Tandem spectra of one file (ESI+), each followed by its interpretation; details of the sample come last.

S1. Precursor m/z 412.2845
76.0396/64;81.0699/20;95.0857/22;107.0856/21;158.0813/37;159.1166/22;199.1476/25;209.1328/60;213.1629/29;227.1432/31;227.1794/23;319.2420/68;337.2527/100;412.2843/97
Composition C26H38NO3+; not identified further. Class: Steroids and steroid derivatives. Estimated probability 0.99. RT 269 s.
Fragment ions: 412.2843 precursor; 337.2527 C24H33O+; 319.2420 C24H31+; 227.1794 C17H23+; 227.1432 C16H19O+; 213.1629 C16H21+; 209.1328 C16H17+; 199.1476 C15H19+; 159.1166 C12H15+; 158.0813 C7H12NO3+; 107.0856 C8H11+; 95.0857 C7H11+; 81.0699 C6H9+; 76.0396 C2H6NO2+

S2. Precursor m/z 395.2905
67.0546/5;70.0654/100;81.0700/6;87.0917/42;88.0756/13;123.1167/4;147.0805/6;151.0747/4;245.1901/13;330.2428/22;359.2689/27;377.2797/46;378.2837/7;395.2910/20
C22H39N2O4+; most likely C22H38N2O4 as [M+H]+. No structure assigned. Estimated probability 0.84. RT 270 s.
Fragment ions: 395.2910 precursor; 377.2797 C22H37N2O3+; 359.2689 C22H35N2O2+; 330.2428 C21H32NO2+; 245.1901 C17H25O+; 147.0805 C10H11O+; 123.1167 C9H15+; 88.0756 C4H10NO+; 87.0917 C4H11N2+; 81.0700 C6H9+; 70.0654 C4H8N+; 67.0546 C5H7+

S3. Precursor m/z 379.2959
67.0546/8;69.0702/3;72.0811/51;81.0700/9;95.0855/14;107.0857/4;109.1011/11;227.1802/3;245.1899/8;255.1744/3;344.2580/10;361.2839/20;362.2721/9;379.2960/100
C22H39N2O3+; most likely C22H38N2O3 as [M+H]+. No structure assigned. Estimated probability 0.81. RT 271 s.
Fragment ions: 379.2960 precursor; 361.2839 C22H37N2O2+; 344.2580 C22H34NO2+; 245.1899 C17H25O+; 109.1011 C8H13+; 107.0857 C8H11+; 95.0855 C7H11+; 81.0700 C6H9+; 72.0811 C4H10N+; 69.0702 C5H9+; 67.0546 C5H7+

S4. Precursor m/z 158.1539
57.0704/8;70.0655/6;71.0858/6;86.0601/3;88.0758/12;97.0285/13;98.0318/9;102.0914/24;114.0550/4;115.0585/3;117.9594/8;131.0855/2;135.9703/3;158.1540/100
C9H20NO+; most likely C9H19NO as [M+H]+. No structure assigned. Estimated probability 0.98. RT 273 s.
Fragment ions: 158.1540 precursor; 102.0914 C5H12NO+; 88.0758 C4H10NO+; 86.0601 C4H8NO+; 71.0858 C5H11+; 70.0655 C4H8N+; 57.0704 C4H9+

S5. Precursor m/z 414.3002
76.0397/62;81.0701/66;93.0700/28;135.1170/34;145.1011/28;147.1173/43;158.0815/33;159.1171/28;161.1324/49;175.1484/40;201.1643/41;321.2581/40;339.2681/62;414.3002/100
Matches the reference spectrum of Glycoursodeoxycholic acid. Formula C26H43NO5, ion [M+H-2H2O]+, structure CC(CCC(=O)NCC(=O)O)C1CCC2C3C(O)CC4CC(O)CCC4(C)C3CCC12C. Compound class: Lipids and lipid-like molecules / Steroids and steroid derivatives. RT 274 s.
Fragment ions: 414.3002 precursor; 339.2681 C24H35O+; 321.2581 C24H33+; 201.1643 C15H21+; 175.1484 C13H19+; 161.1324 C12H17+; 159.1171 C12H15+; 158.0815 C7H12NO3+ from *C(C)CCC(=O)NCC(=O)O; 147.1173 C11H15+; 145.1011 C11H13+; 135.1170 C10H15+; 93.0700 C7H9+; 81.0701 C6H9+; 76.0397 C2H6NO2+

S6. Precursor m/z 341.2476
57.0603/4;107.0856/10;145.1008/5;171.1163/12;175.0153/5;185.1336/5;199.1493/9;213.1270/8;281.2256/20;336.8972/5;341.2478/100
Composition C23H33O2+; not identified further. Class: Steroids and steroid derivatives. Estimated probability 0.97. RT 275 s.
Fragment ions: 341.2478 precursor; 281.2256 C21H29+; 213.1270 C15H17O+; 171.1163 C13H15+; 145.1008 C11H13+; 107.0856 C8H11+
Possible structures (probability): C#CC1(OC(C)=O)CCC2C3CCC4CC=CCC4(C)C3CCC21C as [M+H]+, p=24%; Nor-3k, 7a-COOH, CC(CC(=O)O)C1CCC2C3C(O)CC4CC(=O)CCC4(C)C3CCC12C as [M+H-2H2O]+, p=9%; COC(=O)C(C)C1CCC2C3CCC4CC(O)CCC4(C)C3CC(=O)C12C as [M+H-2H2O]+ (in silico), p=3%; other, p=64%

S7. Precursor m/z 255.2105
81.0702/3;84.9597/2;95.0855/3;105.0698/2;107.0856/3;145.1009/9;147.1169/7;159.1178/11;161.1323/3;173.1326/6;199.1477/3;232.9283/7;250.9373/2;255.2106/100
Composition C19H27+; not identified further. Estimated probability 1.00. RT 276 s.
Fragment ions: 255.2106 precursor; 199.1477 C15H19+; 173.1326 C13H17+; 161.1323 C12H17+; 159.1178 C12H15+; 147.1169 C11H15+; 145.1009 C11H13+; 107.0856 C8H11+; 105.0698 C8H9+; 95.0855 C7H11+; 81.0702 C6H9+
Possible structures for C19H30O2 [M+H-2H2O]+ (probability): CC12C=CCC1C1C(O)CC3CC(O)CCC3(C)C1CC2, p=7%; CC12C=CC3C(CCC4CC(O)CCC43C)C1CCC2O, p=5%; Cetadiol, CC12CCC3C(CC=C4CC(O)CCC43C)C1CC(O)C2, p=3%; other, p=85%

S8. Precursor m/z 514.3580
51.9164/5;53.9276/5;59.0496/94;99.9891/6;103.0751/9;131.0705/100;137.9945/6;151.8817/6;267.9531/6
C24H52NO10+; most likely C24H48O10 as [M+NH4]+. No structure assigned. Estimated probability 0.96. RT 277 s.
Fragment ions: 131.0705 C6H11O3+; 103.0751 C5H11O2+; 59.0496 C3H7O+
Possible structures for C24H48O10 [M+NH4]+ (probability): CC(O)COC(C)COC(C)COC(C)COC(C)COC(C)COC(C)COC(C)C(=O)O (in silico), p=16%; CC(O)COC(C)COC(C)COC(C)C(=O)OC(C)COC(C)COC(C)COC(C)CO, p=8%; CC(O)COC(C)COC(C)COC(C)COC(C)COC(C)COC(C)COCCC(=O)O, p=4%; other, p=72%

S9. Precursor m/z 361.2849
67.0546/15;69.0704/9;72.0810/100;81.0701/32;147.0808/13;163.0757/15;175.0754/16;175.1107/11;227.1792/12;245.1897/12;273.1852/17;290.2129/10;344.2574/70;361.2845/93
Composition C22H37N2O2+; not identified further. Estimated probability 0.99. RT 277 s.
Fragment ions: 361.2845 precursor; 344.2574 C22H34NO2+; 290.2129 C18H28NO2+; 273.1852 C18H25O2+; 245.1897 C17H25O+; 227.1792 C17H23+; 175.0754 C11H11O2+; 163.0757 C10H11O2+; 147.0808 C10H11O+; 81.0701 C6H9+; 72.0810 C4H10N+; 69.0704 C5H9+; 67.0546 C5H7+

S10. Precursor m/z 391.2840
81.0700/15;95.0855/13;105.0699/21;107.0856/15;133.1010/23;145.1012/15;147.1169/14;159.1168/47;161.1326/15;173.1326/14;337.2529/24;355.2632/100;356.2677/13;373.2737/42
C24H39O4+; most likely C24H38O4 as [M+H]+. No structure assigned. Class: Steroids and steroid derivatives. Estimated probability 0.81. RT 280 s.
Fragment ions: 373.2737 C24H37O3+; 355.2632 C24H35O2+; 337.2529 C24H33O+; 173.1326 C13H17+; 161.1326 C12H17+; 159.1168 C12H15+; 147.1169 C11H15+; 145.1012 C11H13+; 133.1010 C10H13+; 107.0856 C8H11+; 105.0699 C8H9+; 95.0855 C7H11+; 81.0700 C6H9+
Possible structures for C24H38O4 [M+H]+ (probability): CC(CCC(=O)O)C1CCC2C3CC(=O)C4CC(O)CCC4(C)C3CCC12C, p=9%; 3beta,7beta-Dihydroxychol-5-en-24-oic Acid, CC(CCC(=O)O)C1CCC2C3C(O)C=C4CC(O)CCC4(C)C3CCC12C, p=5%; other, p=86%

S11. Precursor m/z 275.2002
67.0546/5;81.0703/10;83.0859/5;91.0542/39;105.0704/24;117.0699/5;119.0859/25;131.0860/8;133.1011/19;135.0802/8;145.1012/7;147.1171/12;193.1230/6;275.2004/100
Composition C18H27O2+; not identified further. Class: Fatty Acyls. Estimated probability 1.00. RT 284 s.
Fragment ions: 275.2004 precursor; 193.1230 C12H17O2+; 147.1171 C11H15+; 145.1012 C11H13+; 135.0802 C9H11O+; 133.1011 C10H13+; 131.0860 C10H11+; 119.0859 C9H11+; 117.0699 C9H9+; 105.0704 C8H9+; 91.0542 C7H7+; 83.0859 C6H11+; 81.0703 C6H9+; 67.0546 C5H7+

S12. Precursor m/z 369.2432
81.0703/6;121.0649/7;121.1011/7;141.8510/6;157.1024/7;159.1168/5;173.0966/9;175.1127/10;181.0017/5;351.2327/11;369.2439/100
Tentative composition C24H33O3+. Estimated probability 0.72. RT 288 s.
Fragment ions: 369.2439 precursor; 351.2327 C24H31O2+; 175.1127 C12H15O+; 173.0966 C12H13O+; 159.1168 C12H15+; 121.1011 C9H13+; 121.0649 C8H9O+; 81.0703 C6H9+

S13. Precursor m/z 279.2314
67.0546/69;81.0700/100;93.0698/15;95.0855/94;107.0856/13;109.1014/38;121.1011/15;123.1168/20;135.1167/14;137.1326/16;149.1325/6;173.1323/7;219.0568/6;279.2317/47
Composition C18H31O2+; not identified further. Class: Fatty Acyls. Estimated probability 1.00. RT 290 s.
Fragment ions: 279.2317 precursor; 149.1325 C11H17+; 137.1326 C10H17+; 135.1167 C10H15+; 123.1168 C9H15+; 121.1011 C9H13+; 109.1014 C8H13+; 107.0856 C8H11+; 95.0855 C7H11+; 93.0698 C7H9+; 81.0700 C6H9+; 67.0546 C5H7+

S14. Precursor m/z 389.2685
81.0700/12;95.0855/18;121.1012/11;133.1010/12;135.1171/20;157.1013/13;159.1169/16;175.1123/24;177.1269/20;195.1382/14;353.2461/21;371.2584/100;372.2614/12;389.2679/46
C24H37O4+; most likely C24H36O4 as [M+H]+. No structure assigned. Class: Steroids and steroid derivatives. Estimated probability 0.86. RT 292 s.
Fragment ions: 389.2679 precursor; 371.2584 C24H35O3+; 353.2461 C24H33O2+; 195.1382 C12H19O2+; 177.1269 C12H17O+; 175.1123 C12H15O+; 159.1169 C12H15+; 157.1013 C12H13+; 135.1171 C10H15+; 133.1010 C10H13+; 121.1012 C9H13+; 95.0855 C7H11+; 81.0700 C6H9+
Possible structures for C24H36O4 [M+H]+ (probability): 3beta-Hydroxy-7-oxochol-5-en-24-oic Acid, CC(CCC(=O)O)C1CCC2C3C(=O)C=C4CC(O)CCC4(C)C3CCC12C, p=24%; CC(CCC(=O)O)C1CCC2C3C(=O)CC4CCCCC4(C)C3C(=O)CC12C, p=5%; CC(CCC(=O)O)C1CCC2C3=CC(=O)C4CC(O)CCC4(C)C3CCC21C (in silico), p=4%; CC(CCC(=O)O)C1CCC2C3CCC4CC(=O)C(=O)CC4(C)C3CCC12C, p=4%; other, p=63%

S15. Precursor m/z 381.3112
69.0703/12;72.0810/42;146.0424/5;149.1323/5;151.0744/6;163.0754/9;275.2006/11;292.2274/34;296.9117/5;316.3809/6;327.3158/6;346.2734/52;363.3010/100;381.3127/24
C22H41N2O3+; most likely C22H40N2O3 as [M+H]+. No structure assigned. Estimated probability 0.91. RT 293 s.
Fragment ions: 381.3127 precursor; 363.3010 C22H39N2O2+; 346.2734 C22H36NO2+; 292.2274 C18H30NO2+; 163.0754 C10H11O2+; 151.0744 C9H11O2+; 149.1323 C11H17+; 72.0810 C4H10N+; 69.0703 C5H9+

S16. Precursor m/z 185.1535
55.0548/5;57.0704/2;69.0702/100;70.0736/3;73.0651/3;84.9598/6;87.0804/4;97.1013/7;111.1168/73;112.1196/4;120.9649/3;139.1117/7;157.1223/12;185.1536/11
Composition C11H21O2+; not identified further. Estimated probability 1.00. RT 300 s.
Fragment ions: 185.1536 precursor; 157.1223 C9H17O2+; 139.1117 C9H15O+; 111.1168 C8H15+; 97.1013 C7H13+; 87.0804 C5H11O+; 69.0702 C5H9+; 55.0548 C4H7+

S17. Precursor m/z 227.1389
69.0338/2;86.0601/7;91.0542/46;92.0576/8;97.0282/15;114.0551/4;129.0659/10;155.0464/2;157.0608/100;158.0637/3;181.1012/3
C11H19N2O3+; most likely C11H18N2O3 as [M+H]+. No structure assigned. Class: Azolidines. Estimated probability 0.98. RT 301 s.
Fragment ions: 157.0608 C6H9N2O3+; 129.0659 C5H9N2O2+; 114.0551 C5H8NO2+; 97.0282 C5H5O2+; 91.0542 C7H7+; 86.0601 C4H8NO+
Possible structures for C11H18N2O3 [M+H]+ (probability): pentobarbital, CCCC(C)C1(CC)C(=O)NC(=O)NC1=O, p=30%; 5-ethyl-5-pentan-3-yl-1,3-diazinane-2,4,6-trione, CCC(CC)C1(CC)C(=O)NC(=O)NC1=O, p=7%; Amobarbital, CCC1(CCC(C)C)C(=O)N=C(O)NC1=O, p=4%; 5-ethyl-5-(2-methylbutan-2-yl)-1,3-diazinane-2,4,6-trione, CCC(C)(C)C1(CC)C(=O)NC(=O)NC1=O, p=3%; other, p=56%

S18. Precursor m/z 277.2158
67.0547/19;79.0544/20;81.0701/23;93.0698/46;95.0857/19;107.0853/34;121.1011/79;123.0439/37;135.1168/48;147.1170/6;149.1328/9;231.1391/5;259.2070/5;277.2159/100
Composition C18H29O2+; not identified further. Class: Fatty Acyls. Estimated probability 1.00. RT 303 s.
Fragment ions: 277.2159 precursor; 259.2070 C18H27O+; 149.1328 C11H17+; 147.1170 C11H15+; 135.1168 C10H15+; 123.0439 C7H7O2+; 121.1011 C9H13+; 107.0853 C8H11+; 95.0857 C7H11+; 93.0698 C7H9+; 81.0701 C6H9+; 79.0544 C6H7+; 67.0547 C5H7+

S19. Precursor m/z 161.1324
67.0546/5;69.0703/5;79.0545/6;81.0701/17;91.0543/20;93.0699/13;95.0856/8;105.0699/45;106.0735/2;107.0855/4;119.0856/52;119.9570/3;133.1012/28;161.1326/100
Composition C12H17+; not identified further. Estimated probability 0.99. RT 305 s.
Fragment ions: 161.1326 precursor; 133.1012 C10H13+; 119.0856 C9H11+; 107.0855 C8H11+; 105.0699 C8H9+; 95.0856 C7H11+; 93.0699 C7H9+; 91.0543 C7H7+; 81.0701 C6H9+; 79.0545 C6H7+; 69.0703 C5H9+; 67.0546 C5H7+

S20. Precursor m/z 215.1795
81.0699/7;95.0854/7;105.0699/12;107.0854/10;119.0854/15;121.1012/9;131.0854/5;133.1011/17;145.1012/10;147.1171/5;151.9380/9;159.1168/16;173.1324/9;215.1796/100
Composition C16H23+; not identified further. Estimated probability 1.00. RT 306 s.
Fragment ions: 215.1796 precursor; 173.1324 C13H17+; 159.1168 C12H15+; 147.1171 C11H15+; 145.1012 C11H13+; 133.1011 C10H13+; 131.0854 C10H11+; 121.1012 C9H13+; 119.0854 C9H11+; 107.0854 C8H11+; 105.0699 C8H9+; 95.0854 C7H11+; 81.0699 C6H9+

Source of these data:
Species: Rattus norvegicus
Mass spectrometer: Q Exactive
This injection: method: C18 reverse phase, positive mode, Q Exactive; material: cecum; extract: 50% MeOH; setting: site NY
Study: CMI - SEED - Cecum Metabolomics
